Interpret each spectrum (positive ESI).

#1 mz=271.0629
strong (>30%): 180.081 [C13H10N+ (loss of C2H2ClNO)] 193.089 [C14H11N+•] 228.057 [C14H11ClN+ (loss of HNCO)] 271.063 [precursor]
medium (5-30%): 179.070 182.097 [C13H12N+ (loss of C2ClNO)] 194.092 197.081 210.091 [C14H12NO+ (loss of CClN)] 221.081 226.042 [C14H9ClN+ (loss of CH3NO)] 239.091 240.042 254.081
Which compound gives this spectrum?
Likely formula C15H11ClN2O ([M+H]+, ion C15H12ClN2O+). RT 0.8 min.

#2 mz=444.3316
strong (>30%): 57.071 [C4H9+] 59.061 89.060 121.065 [C8H9O+] 133.086 165.091 [C10H13O2+] 315.180 [C16H27O6+] 427.305 [C24H43O6+ (loss of NH3)]
medium (5-30%): 147.080 [C10H11O+] 209.117 [C12H17O3+] 233.190 [C16H25O+] 277.216 329.232 [C18H33O5+] 428.309
Identity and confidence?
The ion is C24H46NO6+. RT 1.2 min.

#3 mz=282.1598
strong (>30%): 194.096 [C14H12N+ (loss of C3H8N2O)] 237.102 [C15H13N2O+ (loss of C2H7N)]
medium (5-30%): 119.049 [C8H7O+] 192.081 [C14H10N+ (loss of C3H10N2O)] 195.100 238.105
weak (<5%): 135.081 [C9H11O+]
Annotation?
Likely formula C17H19N3O ([M+H]+, ion C17H20N3O+). RT 0.8 min.
Structure candidates for C17H19N3O [M+H]+, most likely first: CN(C)C1Cc2ccccc2N(C(N)=O)c2ccccc21 (in silico), p=0.14; other, p=0.86

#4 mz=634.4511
strong (>30%): 59.061 71.086 [C5H11+] 89.060 [C4H9O2+] 133.086 [C6H13O3+] 617.424 634.451 [precursor]
medium (5-30%): 85.102 [C6H13+] 87.045 [C4H7O2+] 88.112 121.065 [C8H9O+] 147.081 [C10H11O+] 177.112 [C8H17O4+] 247.205 [C17H27O+] 291.232 [C19H31O2+]
What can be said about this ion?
The ion is C33H64NO10+. RT 1.3 min.

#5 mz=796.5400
strong (>30%): 57.071 [C4H9+] 89.060 [C4H9O2+] 133.086 [C6H13O3+] 796.540 [precursor]
medium (5-30%): 87.045 [C4H7O2+] 104.107 121.065 [C8H9O+] 131.070 [C6H11O3+] 147.080 [C10H11O+] 177.112 [C8H17O4+] 233.190 [C16H25O+] 277.217 [C18H29O2+] 779.513 [C40H75O14+ (loss of NH3)] 780.517
Which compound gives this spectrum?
Likely formula C40H74O14 ([M+NH4]+, ion C40H78NO14+). RT 1.1 min.
Structure candidates for C40H74O14 [M+NH4]+, most likely first: Triton X-100.13, CC(C)(C)CC(C)(C)c1ccc(OCCOCCOCCOCCOCCOCCOCCOCCOCCOCCOCCOCCOCCO)cc1, p=0.48; CCCCCCCCc1ccc(OCCOCCOCCOCCOCCOCCOCCOCCOCCOCCOCCOCCOCCO)cc1, p=0.15; other, p=0.37

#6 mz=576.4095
strong (>30%): 57.071 [C4H9+] 89.060 [C4H9O2+] 133.086 [C6H13O3+] 277.216 [C18H29O2+] 559.384 [C30H55O9+ (loss of NH3)] 576.410 [precursor]
medium (5-30%): 87.045 [C4H7O2+] 121.065 [C8H9O+] 147.080 [C10H11O+] 165.091 [C10H13O2+] 177.112 [C8H17O4+] 233.190 [C16H25O+] 447.258 [C22H39O9+] 560.388
What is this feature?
The ion is C30H58NO9+. RT 1.1 min.

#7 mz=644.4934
strong (>30%): 89.060 [C4H9O2+] 133.086 [C6H13O3+] 459.280 [C20H43O11+]
medium (5-30%): 59.061 87.045 [C4H7O2+] 177.112 [C8H17O4+] 460.284 644.494 [precursor]
Annotation?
Likely formula C32H66O11 ([M+NH4]+, ion C32H70NO11+). Likely class: Organooxygen compounds. RT 1.4 min.
Structure candidates for C32H66O11 [M+NH4]+, most likely first: CCCCCCCCCCCCOCCOCCOCCOCCOCCOCCOCCOCCOCCOCCO, p=0.37; CC(C)CC(C)CC(CC(C)C)OCCOCCOCCOCCOCCOCCOCCOCCOCCOCCO, p=0.06; CCCCCCCCCCC(C)OCCOCCOCCOCCOCCOCCOCCOCCOCCOCCO (in silico), p=0.04; other, p=0.53

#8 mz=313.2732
strong (>30%): 55.055 [C4H7+] 57.071 [C4H9+] 67.055 [C5H7+] 69.071 [C5H9+] 71.086 [C5H11+] 81.070 [C6H9+] 83.086 [C6H11+] 95.086 [C7H11+] 97.102 [C7H13+] 109.102 [C8H13+] 313.273 [precursor]
medium (5-30%): 119.086 [C9H11+] 123.117 [C9H15+] 133.101 [C10H13+]
Identity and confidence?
The ion is C19H37O3+. May be an in-source fragment. RT 1.4 min.

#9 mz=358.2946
strong (>30%): 85.029 [C4H5O2+] 358.295 [precursor]
medium (5-30%): 59.061 60.082 [C3H10N+] 299.223 [C17H31O4+ (loss of C3H9N)] 327.134
Identity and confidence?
CAR 13:0, C20H39NO4, [M+H]+; acylcarnitine by its class-specific fragments. RT 1.0 min.

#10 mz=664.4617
strong (>30%): 57.071 [C4H9+] 89.060 [C4H9O2+] 133.086 [C6H13O3+] 647.436 [C34H63O11+ (loss of NH3)] 664.462 [precursor]
medium (5-30%): 87.045 [C4H7O2+] 121.065 [C8H9O+] 147.080 [C10H11O+] 149.096 [C10H13O+] 165.091 [C10H13O2+] 177.112 [C8H17O4+] 233.190 277.216 [C18H29O2+] 648.438
Best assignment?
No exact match. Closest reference: Nonoxynol-9, CCCCCCCCCc1ccc(OCCOCCOCCOCCOCCOCCOCCOCCOCCO)cc1 ([M+NH4]+ 634.4525), shifted by +30.0106 (+CH2O). So [M+NH4]+ of C34H62O11. The formula is firmer than the structure. RT 1.1 min.

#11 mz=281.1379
strong (>30%): 69.034 [C4H5O+] 107.086 [C8H11+] 135.081 [C9H11O+]
medium (5-30%): 57.034 [C3H5O+] 61.029 [C2H5O2+] 83.050 [C5H7O+] 85.029 [C4H5O2+] 91.040 [C3H7O3+] 111.044 [C6H7O2+] 119.086 [C9H11+] 129.055 [C6H9O3+] 136.084 147.065 [C6H11O4+]
weak (<5%): 81.034 [C5H5O+]
Annotation?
The ion is C15H21O5+. RT 0.9 min.
Structure candidates for C15H22O6 [M+H-H2O]+, most likely first: Cc1ccc(C2OC(CO)C(O)C(C(O)CO)O2)cc1C, p=0.27; Cc1ccc(C2OCC(O)C(C(O)C(O)CO)O2)cc1C, p=0.09; Cc1ccc(C2OCC(O)C(C(O)C(O)CO)O2)c(C)c1, p=0.07; other, p=0.57

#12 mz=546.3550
strong (>30%): 104.107 [C5H14NO+] 184.073
medium (5-30%): 59.061 60.082 [C3H10N+] 86.097 [C5H12N+] 89.060 125.000 [C2H6O4P+] 405.276 [C21H42O5P+] 529.374 546.353 [precursor]
weak (<5%): 71.086 [C5H11+] 133.086 185.077
Identity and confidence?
Level 3: LPC 20:3 | C28H52NO7P | [M+H]+. Double-bond position and branching are not determined. RT 1.3 min.

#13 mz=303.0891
strong (>30%): 193.089 [C14H11N+•] 228.057 [C14H11ClN+ (loss of C2H5NO2)] 271.063 [C15H12ClN2O+ (loss of CH4O)]
medium (5-30%): 192.081 [C14H10N+] 194.092 224.107 [C15H14NO+ (loss of CH2ClNO)] 226.042 [C14H9ClN+ (loss of C2H7NO2)] 229.061 272.067
Best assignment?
Likely formula C16H15ClN2O2 ([M+H]+, ion C16H16ClN2O2+). RT 0.8 min.
Structure candidates for C16H15ClN2O2 [M+H]+, most likely first: COC1Cc2ccccc2N(C(N)=O)c2ccc(Cl)cc21 (in silico), p=0.10; 2-(6-chloro-9H-carbazol-2-yl)-N-methoxypropanamide, CONC(=O)C(C)c1ccc2c(c1)[nH]c1ccc(Cl)cc12, p=0.06; COC1Cc2ccc(Cl)cc2N(C(N)=O)c2ccccc21 (in silico), p=0.05; other, p=0.79

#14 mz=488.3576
strong (>30%): 57.071 [C4H9+] 74.097 89.060 119.086 [C9H11+] 121.065 [C8H9O+] 133.086 165.091 [C10H13O2+] 359.206 [C18H31O7+] 471.332 [C26H47O7+ (loss of NH3)] 488.359 [precursor]
medium (5-30%): 59.061 133.065 [C9H9O+] 233.190 [C16H25O+] 277.216
Annotation?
The ion is C26H50NO7+. RT 1.1 min.

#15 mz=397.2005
strong (>30%): 119.086 [C9H11+]
medium (5-30%): 59.061 85.029 [C4H5O2+] 107.086 [C8H11+] 120.089 133.065 [C9H9O+] 135.080 [C9H11O+]
Identity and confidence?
The ion is C24H29O5+. RT 1.0 min.
Structure candidates for C24H30O6 [M+H-H2O]+, most likely first: Dimethyldibenzylidene sorbitol, Cc1ccc(C2OC3COC(c4ccc(C)c(C)c4)OC3C(C(O)CO)O2)cc1C, p=0.21; Cc1ccc(C)c(C2OC3COC(c4cc(C)ccc4C)OC3C(C(O)CO)O2)c1, p=0.07; other, p=0.72

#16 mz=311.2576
strong (>30%): 67.055 [C5H7+] 69.071 [C5H9+] 81.070 [C6H9+] 83.086 [C6H11+] 95.086 [C7H11+] 109.101 [C8H13+] 279.232 [C18H31O2+ (loss of CH4O)] 311.258 [precursor]
medium (5-30%): 85.065 [C5H9O+] 93.070 [C7H9+] 103.076 [C5H11O2+] 123.117 [C9H15+] 147.117 [C11H15+] 195.138 [C12H19O2+]
What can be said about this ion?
The ion is C19H35O3+. RT 1.2 min.

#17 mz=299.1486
strong (>30%): 69.034 [C4H5O+] 83.050 [C5H7O+] 107.086 [C8H11+] 129.055 [C6H9O3+] 135.081 [C9H11O+]
medium (5-30%): 61.029 [C2H5O2+] 85.029 [C4H5O2+] 87.045 [C4H7O2+] 99.045 [C5H7O2+] 103.039 [C4H7O3+] 111.044 [C6H7O2+] 136.084 147.065 [C6H11O4+] 165.076 [C6H13O5+]
Annotation?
Likely formula C15H22O6 ([M+H]+, ion C15H23O6+). RT 0.8 min.
Structure candidates for C15H22O6 [M+H]+, most likely first: Cc1ccc(C2OCC(O)C(C(O)C(O)CO)O2)cc1C, p=0.14; Cc1ccc(C2OC(CO)C(O)C(C(O)CO)O2)cc1C, p=0.11; Cc1ccc(C2OCC(O)C(C(O)C(O)CO)O2)c(C)c1, p=0.05; other, p=0.70

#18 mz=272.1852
strong (>30%): 58.066 [C3H8N+] 272.185 [precursor]
medium (5-30%): 59.061 81.071 [C6H9+] 84.081 [C5H10N+] 88.113 [C5H14N+] 96.922 98.919 115.039 [C5H7O3+] 123.117 [C9H15+] 140.143 [C9H18N+] 180.081 181.084 210.091
Best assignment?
Likely formula C14H25NO4 ([M+H]+, ion C14H26NO4+). RT 0.7 min.
Structure candidates for C14H25NO4 [M+H]+, most likely first: CC1(C)CC(OC(=O)CCCC(=O)O)CC(C)(C)N1, p=0.28; COC(=O)CCC(=O)OC1CC(C)(C)NC(C)(C)C1, p=0.21; other, p=0.51

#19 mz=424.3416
strong (>30%): 85.029 [C4H5O2+] 424.342 [precursor]
medium (5-30%): 59.061 60.082 [C3H10N+] 69.071 [C5H9+] 88.113 [C5H14N+]
weak (<5%): 83.086 [C6H11+]
Best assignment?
The ion is C25H46NO4+. RT 1.2 min.

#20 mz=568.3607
strong (>30%): 104.107 [C5H14NO+] 184.073
medium (5-30%): 59.061 60.082 [C3H10N+] 74.097 [C4H12N+] 86.097 [C5H12N+] 125.000 [C2H6O4P+] 518.325 [C26H49NO7P+ (loss of CH6O2)] 550.351 [C27H53NO8P+ (loss of H2O)] 568.361 [precursor]
weak (<5%): 536.336 [C26H51NO8P+ (loss of CH4O)]
Identity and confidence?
Likely formula C27H54NO9P ([M+H]+, ion C27H55NO9P+). RT 0.8 min.
Structure candidates for C27H54NO9P [M+H]+, most likely first: COC(=O)CCCCCCCCCCCCCCCCC(=O)OCC(O)COP(=O)([O-])OCC[N+](C)(C)C (in silico), p=0.14; other, p=0.86

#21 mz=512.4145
strong (>30%): 89.060 [C4H9O2+] 133.086 [C6H13O3+] 327.201 [C14H31O8+]
medium (5-30%): 57.071 [C4H9+] 71.086 [C5H11+] 177.112 [C8H17O4+] 328.204 512.415 [precursor]
weak (<5%): 85.102 [C6H13+]
What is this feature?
Likely formula C26H54O8 ([M+NH4]+, ion C26H58NO8+). RT 1.5 min.
Structure candidates for C26H54O8 [M+NH4]+, most likely first: Dodecylheptaglycol, CCCCCCCCCCCCOCCOCCOCCOCCOCCOCCOCCO, p=0.30; CCCCCCCCCCC(C)OCCOCCOCCOCCOCCOCCOCCO (in silico), p=0.05; other, p=0.65

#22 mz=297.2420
strong (>30%): 67.055 [C5H7+] 71.086 [C5H11+] 81.070 [C6H9+] 95.086 [C7H11+] 99.081 [C6H11O+] 147.117 [C11H15+] 279.232 [C18H31O2+ (loss of H2O)]
medium (5-30%): 69.071 [C5H9+] 83.086 [C6H11+] 93.070 [C7H9+] 107.086 [C8H11+] 109.102 [C8H13+] 135.117 [C10H15+] 261.221 [C18H29O+ (loss of 2 H2O)]
What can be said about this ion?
The ion is C18H33O3+. RT 1.4 min.

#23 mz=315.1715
strong (>30%): 203.047 [C8H12O4P+] 259.109 [C12H20O4P+ (loss of C4H8)]
medium (5-30%): 57.071 [C4H9+] 204.050 260.112 315.171 [precursor]
weak (<5%): 127.016 [C2H8O4P+] 147.117 [C11H15+]
Which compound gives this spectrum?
Likely formula C16H27O4P ([M+H]+, ion C16H28O4P+). RT 1.2 min.
Structure candidates for C16H27O4P [M+H]+, most likely first: COP(=O)(OC)Oc1ccc(C(C)(C)C)cc1C(C)(C)C (in silico), p=0.19; other, p=0.81

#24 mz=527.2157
strong (>30%): 83.050 [C5H7O+] 127.016 [C2H8O4P+] 189.031 [C7H10O4P+] 227.068 [C7H16O6P+] 401.208 [C20H34O6P+] 527.217 [precursor]
medium (5-30%): 71.050 [C4H7O+] 101.060 [C5H9O2+] 179.047 [C6H12O4P+] 197.057 [C6H14O5P+] 241.062 [C11H14O4P+] 245.094 [C11H18O4P+]
weak (<5%): 57.071 [C4H9+] 402.212
What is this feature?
Likely formula C22H40O10P2 ([M+H]+, ion C22H41O10P2+). RT 0.9 min.
Structure candidates for C22H40O10P2 [M+H]+, most likely first: COP(=O)(OC)OCC(CO)(CO)COP(=O)(OC)Oc1ccc(C(C)(C)C)cc1C(C)(C)C (in silico), p=0.13; COP(=O)(OC)OCC(CO)(CO)COP(=O)(OC)Oc1c(C(C)(C)C)cccc1C(C)(C)C (in silico), p=0.04; other, p=0.83

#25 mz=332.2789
strong (>30%): 256.263 [C16H34NO+ (loss of C2H4O3)] 332.279 [precursor]
medium (5-30%): 70.066 [C4H8N+] 88.076 [C4H10NO+] 102.092 [C5H12NO+] 103.039 [C4H7O3+] 257.267
Which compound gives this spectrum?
Ion formula probably C18H38NO4+. RT 1.0 min.

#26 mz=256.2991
strong (>30%): 256.300 [precursor]
medium (5-30%): 60.082 [C3H10N+]
weak (<5%): 57.071 [C4H9+] 58.066 [C3H8N+] 71.086 [C5H11+] 85.102 [C6H13+] 88.076 141.000
Annotation?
Trimethyltetradecylammonium, CCCCCCCCCCCCCC[N+](C)(C)C or a close isomer (C17H38N, [M]+). RT 1.1 min.
Structure candidates for C17H38N [M]+, most likely first: Trimethyltetradecylammonium, CCCCCCCCCCCCCC[N+](C)(C)C, p=0.94; other, p=0.06

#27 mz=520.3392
strong (>30%): 86.097 [C5H12N+] 104.107 [C5H14NO+] 184.073 520.340 [precursor]
medium (5-30%): 60.082 [C3H10N+] 125.000 [C2H6O4P+] 502.329 [C26H49NO6P+ (loss of H2O)]
Annotation?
[M+H]+ of LPC 18:2, C26H50NO7P (rule-based lipid annotation). Double-bond position and branching are not determined. RT 1.3 min.

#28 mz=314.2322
strong (>30%): 85.029 [C4H5O2+] 314.232 [precursor]
medium (5-30%): 59.061 60.082 [C3H10N+] 255.159 [C14H23O4+ (loss of C3H9N)]
weak (<5%): 133.065 [C9H9O+]
What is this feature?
Lipid: CAR 10:1 (C17H31NO4, [M+H]+). RT 0.8 min.

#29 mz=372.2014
strong (>30%): 74.097 141.018 [C6H5O4+]
medium (5-30%): 59.061 85.029 [C4H5O2+] 88.113 95.013 [C5H3O2+] 95.050 [C6H7O+] 116.144 137.096 [C9H13O+] 179.143 [C12H19O+] 191.143 [C13H19O+] 194.066 [C6H12NO6+] 319.154 [C18H23O5+ (loss of 2 H2O + NH3)]
What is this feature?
The ion is C18H30NO7+. RT 0.8 min.

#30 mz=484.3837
strong (>30%): 59.061 71.086 [C5H11+] 85.102 [C6H13+] 89.060 [C4H9O2+] 133.086 [C6H13O3+] 467.357 [C24H51O8+ (loss of NH3)]
medium (5-30%): 57.071 [C4H9+] 88.113 177.112 [C8H17O4+] 184.073 229.216 [C14H29O2+] 327.202 [C14H31O8+] 468.364 484.386 [precursor]
Annotation?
The ion is C24H54NO8+. Likely class: Organooxygen compounds. RT 1.2 min.

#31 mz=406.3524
strong (>30%): 300.290 [C18H38NO2+] 406.353 [precursor]
medium (5-30%): 70.066 [C4H8N+] 132.102 [C6H14NO2+] 146.117 [C7H16NO2+] 256.263 [C16H34NO+] 301.293 344.316 [C20H42NO3+ (loss of C2H6O2)]
weak (<5%): 57.071 [C4H9+] 86.097 [C5H12N+] 88.076 [C4H10NO+] 102.092 [C5H12NO+] 212.237 [C14H30N+] 345.319
What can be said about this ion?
The ion is C22H48NO5+. RT 0.9 min.

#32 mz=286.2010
strong (>30%): 85.029 [C4H5O2+] 286.201 [precursor]
medium (5-30%): 60.082 [C3H10N+] 74.097 [C4H12N+] 112.896 227.128 [C12H19O4+ (loss of C3H9N)]
What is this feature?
acylcarnitine; CAR 8:1; C15H27NO4; [M+H]+. RT 0.7 min.

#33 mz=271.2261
strong (>30%): 57.071 [C4H9+] 71.086 [C5H11+] 271.227 [precursor]
medium (5-30%): 57.034 [C3H5O+] 67.055 [C5H7+] 69.071 [C5H9+] 81.070 [C6H9+] 85.102 [C6H13+] 95.086 [C7H11+] 97.102 [C7H13+] 109.101 [C8H13+] 123.117 [C9H15+] 197.190 [C13H25O+ (loss of C3H6O2)] 215.200 [C13H27O2+ (loss of C3H4O)]
Annotation?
The ion is C16H31O3+. May be an in-source fragment. RT 1.4 min.

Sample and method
Sample origin: Homo sapiens
Study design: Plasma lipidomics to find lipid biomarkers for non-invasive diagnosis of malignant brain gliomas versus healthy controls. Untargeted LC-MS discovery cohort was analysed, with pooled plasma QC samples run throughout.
Extract: chloroform/methanol (2:1)
Material: plasma
Data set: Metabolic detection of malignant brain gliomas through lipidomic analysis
Tags: Malignant brain gliomas, Lipidomics
Accession: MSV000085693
